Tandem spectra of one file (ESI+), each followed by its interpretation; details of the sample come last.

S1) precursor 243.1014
243.1015[22] "C15H15O3+ precursor"|225.0912[2]|151.0390[15] "C8H7O3+ loss of C7H8"|138.0631[2]|137.0597[25] "C8H9O2+"|106.0368[8]|105.0335[100] "C7H5O+"|95.0491[2]|
92.0575[6]|91.0543[77] "C7H7+"
ID: Ion formula C15H15O3+; adduct and structure open. Elutes at 268 s.

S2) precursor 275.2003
275.2003[100] "C18H27O2+ precursor"|257.1898[14] "C18H25O+ loss of H2O"|185.1325[11] "C14H17+ loss of C4H10O2"|161.1327[14] "C12H17+"|159.1169[22] "C12H15+"|147.1169[30] "C11H15+"|145.1013[17] "C11H13+"|133.1012[24] "C10H13+"|
119.0856[30] "C9H11+"|105.0700[28] "C8H9+"|95.0856[15] "C7H11+"|93.0700[12] "C7H9+"|91.0543[18] "C7H7+"|81.0701[13] "C6H9+"
ID: Ion formula C18H27O2+; adduct and structure open. Elutes at 260 s.

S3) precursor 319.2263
319.2260[41] "C20H31O3+ precursor"|301.2154[48] "C20H29O2+ loss of H2O"|274.2242[24]|273.2208[100] "C19H29O+ loss of CH2O2"|256.2139[17]|255.2105[73] "C19H27+ loss of CH2O2 + H2O"|199.1480[20] "C15H19+"|193.1222[21] "C12H17O2+"|
163.1117[14] "C11H15O+"|151.1117[30] "C10H15O+"|147.1167[29] "C11H15+"|133.1011[22] "C10H13+"|123.1168[41] "C9H15+"|109.1012[44] "C8H13+"
ID: Ion formula C20H31O3+; adduct and structure open. Class: Prenol lipids. Elutes at 263 s.

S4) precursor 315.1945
315.1949[100] "C20H27O3+ precursor"|297.1831[17]|287.1996[13] "C19H27O2+ loss of CO"|270.1931[17]|269.1897[72] "C19H25O+ loss of CH2O2"|259.1327[11] "C16H19O3+ loss of C4H8"|257.1534[10] "C17H21O2+ loss of C3H6O"|254.1664[11] "C18H22O+•"|
251.1792[35] "C19H23+ loss of CH2O2 + H2O"|241.1950[18] "C18H25+ loss of C2H2O3"|213.1275[37] "C15H17O+"|159.1169[11] "C12H15+"|121.1012[11] "C9H13+"|95.0855[16] "C7H11+"
ID: Ion formula C20H27O3+; adduct and structure open. Elutes at 273 s.

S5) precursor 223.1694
223.1693[18] "C14H23O2+ precursor"|205.1589[12] "C14H21O+ loss of H2O"|178.1673[16]|177.1638[100] "C13H21+ loss of CH2O2"|165.0549[5]|121.1012[19] "C9H13+"|109.1013[4] "C8H13+"|107.0856[11] "C8H11+"|
97.1012[4]|95.0856[27] "C7H11+"|93.0699[8] "C7H9+"|83.0857[4]|81.0701[9] "C6H9+"|58.0657[4]
ID: C14H23O2+; most likely C14H22O2 as [M+H]+. No structure assigned. Elutes at 270 s.
Ranked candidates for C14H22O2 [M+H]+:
CC(C)=CCCC1=CCCC(C)(C(=O)O)C1 5%
CC1CCC2C(CCC3COC(=O)C32C)C1 4%
14-oxadispiro[5.0.67.26]pentadecan-15-one, O=C1OC2(CCCCCC2)C12CCCCC2 3%
2,2,9-trimethyl-11-oxatricyclo[7.2.1.01,6]dodecan-10-one, CC12CCC3CCCC(C)(C)C3(C1)OC2=O 3%
other 85%

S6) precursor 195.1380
195.1379[28] "C12H19O2+ precursor"|167.0704[50]|159.1169[25] "C12H15+ loss of 2 H2O"|149.1326[29] "C11H17+ loss of CH2O2"|135.1168[33] "C10H15+ loss of C2H4O2"|135.0441[31]|133.1012[28] "C10H13+ loss of C2H6O2"|107.0856[32] "C8H11+ loss of C4H8O2"|
95.0856[37] "C7H11+"|95.0492[40] "C6H7O+"|93.0700[70] "C7H9+"|81.0701[100] "C6H9+"|79.0545[31] "C6H7+"|67.0546[66] "C5H7+"
ID: Ion formula C12H19O2+; adduct and structure open. Elutes at 294 s.

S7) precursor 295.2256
277.2158[100] "C18H29O2+ loss of H2O"|135.1167[40] "C10H15+"|125.0961[28] "C8H13O+"|121.1012[40] "C9H13+"|109.1012[38] "C8H13+"|107.0855[48] "C8H11+"|99.0805[33] "C6H11O+"|97.1012[30] "C7H13+"|
95.0855[49] "C7H11+"|93.0699[53] "C7H9+"|83.0857[33] "C6H11+"|81.0701[69] "C6H9+"|79.0544[28] "C6H7+"|67.0546[66] "C5H7+"
ID: Ion formula C18H31O3+; adduct and structure open. Elutes at 256 s.

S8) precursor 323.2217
323.2210[13] "C19H31O4+ precursor"|305.2105[20] "C19H29O3+ loss of H2O"|287.1996[20] "C19H27O2+ loss of 2 H2O"|277.2152[10] "C18H29O2+ loss of CH2O2"|260.2087[21]|259.2054[93] "C18H27O+ loss of CH2O2 + H2O"|241.1951[24] "C18H25+ loss of CH6O4"|185.1325[10]|
174.1359[17]|173.1325[100] "C13H17+"|161.1326[9] "C12H17+"|157.1013[9] "C12H13+"|121.1012[11] "C9H13+"|113.0961[10] "C7H13O+"
ID: Ion formula C19H31O4+; adduct and structure open. Elutes at 263 s.

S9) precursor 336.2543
320.2298[24]|319.2263[100] "C20H31O3+ loss of NH3"|302.2189[15]|301.2154[57] "C20H29O2+ loss of H2O + NH3"|274.2244[21]|273.2209[95] "C19H29O+ loss of CH5NO2"|256.2142[11]|255.2106[49] "C19H27+ loss of CH7NO3"|
193.1223[20] "C12H17O2+"|151.1119[13] "C10H15O+"|147.1168[17] "C11H15+"|133.1012[15] "C10H13+"|123.1168[25] "C9H15+"|109.1012[26] "C8H13+"
ID: C20H34NO3+; most likely C20H30O3 as [M+NH4]+. No structure assigned. Class: Prenol lipids. Elutes at 264 s.
Ranked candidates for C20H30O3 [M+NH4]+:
Isosteviol, CC12CCC3C(CCC4C(C)(C(=O)O)CCCC34C)(CC1=O)C2 45%
CC(C)C1=CC2(O)CCC3C(C)(C)CCCC34C(=O)OC24CC1 5%
other 50%

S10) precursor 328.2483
293.2106[33] "C18H29O3+ loss of H2O + NH3"|275.2002[25] "C18H27O2+ loss of 2 H2O + NH3"|269.1896[16]|151.1119[18] "C10H15O+"|125.0961[100] "C8H13O+"|109.1012[26] "C8H13+"|107.0855[18] "C8H11+"|95.0855[30] "C7H11+"|
93.0699[21] "C7H9+"|81.0701[27] "C6H9+"|69.0703[16] "C5H9+"|67.0546[21] "C5H7+"|55.0548[22] "C4H7+"|55.0184[30] "C3H3O+"
ID: C18H34NO4+; most likely C18H30O4 as [M+NH4]+. No structure assigned. Elutes at 309 s.

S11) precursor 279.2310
279.2315[34] "C18H31O2+ precursor"|181.1225[11] "C11H17O2+ loss of C7H14"|137.1326[15] "C10H17+"|135.1169[13] "C10H15+"|123.1168[31] "C9H15+"|121.1013[17] "C9H13+"|109.1012[39] "C8H13+"|107.0856[14] "C8H11+"|
95.0856[93] "C7H11+"|93.0699[16] "C7H9+"|83.0858[11] "C6H11+"|81.0701[100] "C6H9+"|69.0702[12] "C5H9+"|67.0546[73] "C5H7+"
ID: Ion formula C18H31O2+; adduct and structure open. Class: Fatty Acyls. Elutes at 264 s.

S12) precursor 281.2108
281.2108[100] "C17H29O3+ precursor"|263.2003[65] "C17H27O2+ loss of H2O"|151.1118[44] "C10H15O+"|137.0962[18] "C9H13O+"|109.1012[24] "C8H13+"|107.0855[15] "C8H11+"|99.0805[32] "C6H11O+"|95.0855[23] "C7H11+"|
95.0492[15] "C6H7O+"|93.0699[19] "C7H9+"|81.0701[26] "C6H9+"|71.0859[49] "C5H11+"|67.0546[26] "C5H7+"|57.0704[18] "C4H9+"
ID: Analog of FA 18:3;O; mass difference -14.0157, -CH2. So [M+H]+ of C17H28O3. The scaffold is a hypothesis. Elutes at 292 s.

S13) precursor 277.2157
277.2157[100] "C18H29O2+ precursor"|149.1326[36] "C11H17+"|135.1168[84] "C10H15+"|133.1013[15] "C10H13+"|121.1012[56] "C9H13+"|119.0856[14] "C9H11+"|109.1012[16] "C8H13+"|107.0856[47] "C8H11+"|
105.0699[14] "C8H9+"|95.0856[36] "C7H11+"|93.0700[60] "C7H9+"|81.0701[37] "C6H9+"|79.0544[29] "C6H7+"|67.0546[23] "C5H7+"
ID: Ion formula C18H29O2+; adduct and structure open. Class: Fatty Acyls. Elutes at 251 s.

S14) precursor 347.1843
347.1843[100] "C20H27O5+ precursor"|329.1740[34] "C20H25O4+ loss of H2O"|293.2104[29]|287.1998[42]|283.1689[29] "C19H23O2+ loss of CH2O2 + H2O"|265.2160[63]|215.1277[37] "C11H19O4+"|151.1119[44] "C10H15O+"|
133.1012[53] "C10H13+"|109.1013[64] "C8H13+"|107.0856[29] "C8H11+"|95.0856[47] "C7H11+"|81.0701[40] "C6H9+"|67.0546[32] "C5H7+"
ID: Ion formula C20H27O5+; adduct and structure open. Elutes at 277 s.

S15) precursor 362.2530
299.1635[53]|267.1377[50]|151.0753[45] "C9H11O2+"|121.1011[54] "C9H13+"|121.0649[48] "C8H9O+"|109.1011[63] "C8H13+"|107.0856[44] "C8H11+"|95.0856[100] "C7H11+"|
93.0700[60] "C7H9+"|85.0649[51] "C5H9O+"|83.0857[49] "C6H11+"|81.0701[75] "C6H9+"|67.0546[57] "C5H7+"|57.0704[52] "C4H9+"
ID: C18H36NO6+; most likely C18H32O6 as [M+NH4]+. No structure assigned. Class: Fatty Acyls. Elutes at 270 s.

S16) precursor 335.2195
335.2201[100] "C20H31O4+ precursor"|317.2108[22] "C20H29O3+ loss of H2O"|299.1999[16] "C20H27O2+ loss of 2 H2O"|289.2156[12] "C19H29O2+ loss of CH2O2"|271.2052[35] "C19H27O+ loss of CH2O2 + H2O"|253.1948[30] "C19H25+ loss of CH6O4"|243.2106[9] "C18H27+ loss of C2H4O4"|213.1637[9] "C16H21+"|
201.1637[17] "C15H21+"|197.1325[10]|159.1169[16] "C12H15+"|109.1012[11] "C8H13+"|107.0855[9] "C8H11+"|81.0700[10] "C6H9+"
ID: Ion formula C20H31O4+; adduct and structure open. Elutes at 298 s.

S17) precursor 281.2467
147.1168[32] "C11H15+"|133.1012[32] "C10H13+"|133.0649[56]|109.1012[57] "C8H13+"|97.1012[76] "C7H13+"|95.0855[84] "C7H11+"|93.0699[32] "C7H9+"|83.0857[89] "C6H11+"|
81.0700[78] "C6H9+"|71.0859[53] "C5H11+"|69.0702[100] "C5H9+"|67.0546[44] "C5H7+"|57.0704[59] "C4H9+"|55.0547[40] "C4H7+"
ID: Ion formula C18H33O2+; adduct and structure open. Class: Fatty Acyls. Elutes at 300 s.

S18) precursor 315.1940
315.1944[100] "C20H27O3+ precursor"|297.1842[46] "C20H25O2+ loss of H2O"|296.2295[28]|270.1934[19]|269.1896[82] "C19H25O+ loss of CH2O2"|268.1772[19]|251.1794[26] "C19H23+ loss of CH2O2 + H2O"|187.1118[22] "C13H15O+"|
187.0754[66] "C12H11O2+"|163.1118[55] "C11H15O+"|147.0805[77] "C10H11O+"|133.1012[22] "C10H13+"|109.1012[24] "C8H13+"|95.0856[23] "C7H11+"
ID: Ion formula C20H27O3+; adduct and structure open. Elutes at 250 s.

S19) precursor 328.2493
275.2001[82] "C18H27O2+ loss of 2 H2O + NH3"|159.1168[38] "C12H15+"|133.1012[47] "C10H13+"|125.0962[54] "C8H13O+"|121.1012[49] "C9H13+"|119.0856[62] "C9H11+"|107.0856[80] "C8H11+"|105.0699[50] "C8H9+"|
95.0856[72] "C7H11+"|93.0700[100] "C7H9+"|91.0542[38] "C7H7+"|81.0701[67] "C6H9+"|79.0544[49] "C6H7+"|67.0546[44] "C5H7+"
ID: C18H34NO4+; most likely C18H30O4 as [M+NH4]+. No structure assigned. Elutes at 261 s.

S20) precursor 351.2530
351.2534[51] "C21H35O4+ precursor"|289.2155[53] "C19H29O2+ loss of C2H6O2"|271.2053[100] "C19H27O+ loss of C2H8O3"|179.1430[69] "C12H19O+"|151.1118[41] "C10H15O+"|147.1167[48] "C11H15+"|135.1168[45] "C10H15+"|123.0052[50]|
107.0855[43] "C8H11+"|99.0804[42] "C6H11O+"|95.0855[50] "C7H11+"|93.0699[57] "C7H9+"|81.0700[56] "C6H9+"|71.0858[62] "C5H11+"
ID: Ion formula C21H35O4+; adduct and structure open. Elutes at 303 s.

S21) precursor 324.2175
133.1012[48] "C10H13+"|125.0961[53] "C8H13O+"|123.0805[47] "C8H11O+"|121.0649[50] "C8H9O+"|109.1012[62] "C8H13+"|105.0700[59] "C8H9+"|99.0805[58] "C6H11O+"|95.0855[100] "C7H11+"|
93.0699[68] "C7H9+"|81.0701[65] "C6H9+"|79.0544[53] "C6H7+"|71.0858[56] "C5H11+"|69.0702[51] "C5H9+"|67.0546[53] "C5H7+"
ID: Tentative composition C18H30NO4+. Another ion of the same compound would help confirm this. Elutes at 300 s.

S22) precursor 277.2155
277.2157[100] "C18H29O2+ precursor"|259.2056[27] "C18H27O+ loss of H2O"|231.1744[32] "C16H23O+ loss of C2H6O"|135.1168[44] "C10H15+"|133.1012[45] "C10H13+"|121.1012[59] "C9H13+"|119.0856[33] "C9H11+"|107.0856[43] "C8H11+"|
105.0699[28] "C8H9+"|95.0856[41] "C7H11+"|93.0699[65] "C7H9+"|81.0701[47] "C6H9+"|79.0545[33] "C6H7+"|67.0546[31] "C5H7+"
ID: Ion formula C18H29O2+; adduct and structure open. Class: Fatty Acyls. Elutes at 275 s.

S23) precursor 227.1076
227.1069[100] "C15H15O2+ precursor"|212.0831[8] "C14H12O2+•"|195.0807[7] "C14H11O+ loss of CH4O"|167.0854[11] "C13H11+ loss of C2H4O2"|149.0598[32] "C9H9O2+ loss of C6H6"|143.0856[9] "C11H11+ loss of C4H4O2"|135.0442[8] "C8H7O2+ loss of C7H8"|131.0856[8] "C10H11+ loss of C5H4O2"|
129.0700[8] "C10H9+ loss of C5H6O2"|123.0442[8] "C7H7O2+"|121.0648[20] "C8H9O+"|117.0699[40] "C9H9+"|103.0543[7] "C8H7+"|91.0543[39] "C7H7+"
ID: Ion formula C15H15O2+; adduct and structure open. Elutes at 262 s.

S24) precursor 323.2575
305.2463[38] "C20H33O2+ loss of H2O"|277.2521[100] "C19H33O+ loss of CH2O2"|259.2416[27] "C19H31+ loss of CH2O2 + H2O"|181.1222[27] "C11H17O2+"|163.1481[32] "C12H19+"|149.1325[80] "C11H17+"|135.1167[82] "C10H15+"|121.1011[30] "C9H13+"|
109.1012[42] "C8H13+"|99.0804[34] "C6H11O+"|95.0855[62] "C7H11+"|83.0857[32] "C6H11+"|81.0700[48] "C6H9+"|69.0702[83] "C5H9+"
ID: C20H35O3+; most likely C20H34O3 as [M+H]+. No structure assigned. Class: Prenol lipids. Elutes at 303 s.
Ranked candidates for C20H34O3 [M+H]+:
Imbricatolic Acid, C=C1CCC2C(C)(C(=O)O)CCCC2(C)C1CCC(C)CCO 13%
other 87%

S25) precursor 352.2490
317.2109[8] "C20H29O3+ loss of H2O + NH3"|272.2087[23]|271.2054[100] "C19H27O+ loss of CH7NO3"|253.1949[13] "C19H25+ loss of CH9NO4"|247.1690[5] "C16H23O2+"|227.1796[6] "C17H23+"|202.1671[6]|201.1637[31] "C15H21+"|
159.1170[6] "C12H15+"|147.1168[6] "C11H15+"|145.1012[5] "C11H13+"|109.1012[6] "C8H13+"|93.0699[5] "C7H9+"|89.0598[14]
ID: C20H34NO4+; most likely C20H30O4 as [M+NH4]+. No structure assigned. Elutes at 281 s.
Ranked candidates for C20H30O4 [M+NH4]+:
CC12CCC3(C1)C(=O)CC1C(C)(C(=O)O)CCCC1(C)C3C(O)C2 6%
CC12CCOC1C1C(=O)CC3C(C)(C(=O)O)CCCC3(C)C1CC2 5%
other 89%

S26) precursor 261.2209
261.2219[100] "C18H29O+ precursor"|243.2107[31] "C18H27+ loss of H2O"|215.1435[27]|197.1323[28]|196.0929[22]|173.0814[23]|163.1117[38] "C11H15O+ loss of C7H14"|137.0598[34]|
135.1169[17] "C10H15+"|121.1011[19] "C9H13+"|107.0855[18] "C8H11+"|95.0855[21] "C7H11+"|81.0700[23] "C6H9+"|69.0701[19] "C5H9+"
ID: Ion formula C18H29O+; adduct and structure open. Elutes at 273 s.

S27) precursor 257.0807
257.0806[100] "C15H13O4+ precursor"|215.0703[2] "C13H11O3+ loss of C2H2O"|191.0702[1] "C11H11O3+ loss of C4H2O"|179.0337[2] "C9H7O4+ (piece *C1CC(=O)c2c(O)cc(O)cc2O1)"|173.0597[2] "C11H9O2+ loss of C4H4O2"|171.0287[2]|154.0216[4]|153.0182[56] "C7H5O4+"|
151.0390[2] "C8H7O3+"|132.0525[4]|131.0491[37] "C9H7O+"|107.0491[1] "C7H7O+"|103.0542[4] "C8H7+"|91.0542[1]
ID: [M+H]+, C15H12O4, O=C1CC(c2ccccc2)Oc2cc(O)cc(O)c21, Pinocembrin [level 2]. Class: Flavonoids. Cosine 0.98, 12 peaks. Elutes at 261 s.

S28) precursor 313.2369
296.2297[21]|295.2262[100] "C18H31O3+ loss of H2O"|277.2160[66] "C18H29O2+ loss of 2 H2O"|165.1276[24] "C11H17O+"|151.1119[17] "C10H15O+"|133.1012[23] "C10H13+"|125.0961[16] "C8H13O+"|111.0805[21] "C7H11O+"|
109.1012[23] "C8H13+"|107.0856[17] "C8H11+"|95.0856[21] "C7H11+"|93.0700[18] "C7H9+"|81.0701[24] "C6H9+"|67.0546[19] "C5H7+"
ID: C18H33O4+; most likely C18H32O4 as [M+H]+. No structure assigned. Elutes at 290 s.

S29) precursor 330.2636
277.2159[48] "C18H29O2+ loss of 2 H2O + NH3"|173.1174[60] "C9H17O3+"|155.1067[54] "C9H15O2+"|123.1168[29] "C9H15+"|119.0856[33] "C9H11+"|109.1013[77] "C8H13+"|107.0856[32] "C8H11+"|95.0856[49] "C7H11+"|
93.0700[48] "C7H9+"|83.0857[36] "C6H11+"|81.0701[100] "C6H9+"|79.0544[30] "C6H7+"|69.0702[39] "C5H9+"|67.0546[85] "C5H7+"
ID: Ion formula C18H36NO4+; adduct and structure open. Elutes at 284 s.

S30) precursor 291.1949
291.1949[100] "C18H27O3+ precursor"|273.1846[14] "C18H25O2+ loss of H2O"|245.1900[30] "C17H25O+ loss of CH2O2"|232.1777[15]|231.1745[73] "C16H23O+ loss of C2H4O2"|213.1638[22] "C16H21+ loss of C2H6O3"|173.1324[12] "C13H17+"|133.1012[12] "C10H13+"|
123.0805[58] "C8H11O+"|121.1012[75] "C9H13+"|109.0649[20] "C7H9O+"|95.0856[13] "C7H11+"|85.0649[22] "C5H9O+"|57.0704[17] "C4H9+"
ID: Ion formula C18H27O3+; adduct and structure open. Elutes at 291 s.

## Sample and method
Sample origin: Mus musculus
MS platform: Q Exactive
Study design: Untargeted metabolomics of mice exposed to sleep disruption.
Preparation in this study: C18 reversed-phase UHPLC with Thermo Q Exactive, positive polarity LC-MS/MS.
Sample: treatment: sleep disruption (group not specified); strain: C57BL/6N; method: C18 reversed-phase UHPLC, positive mode, Q Exactive
Study: ONR MouseStudy
Tags: Sleep disruption
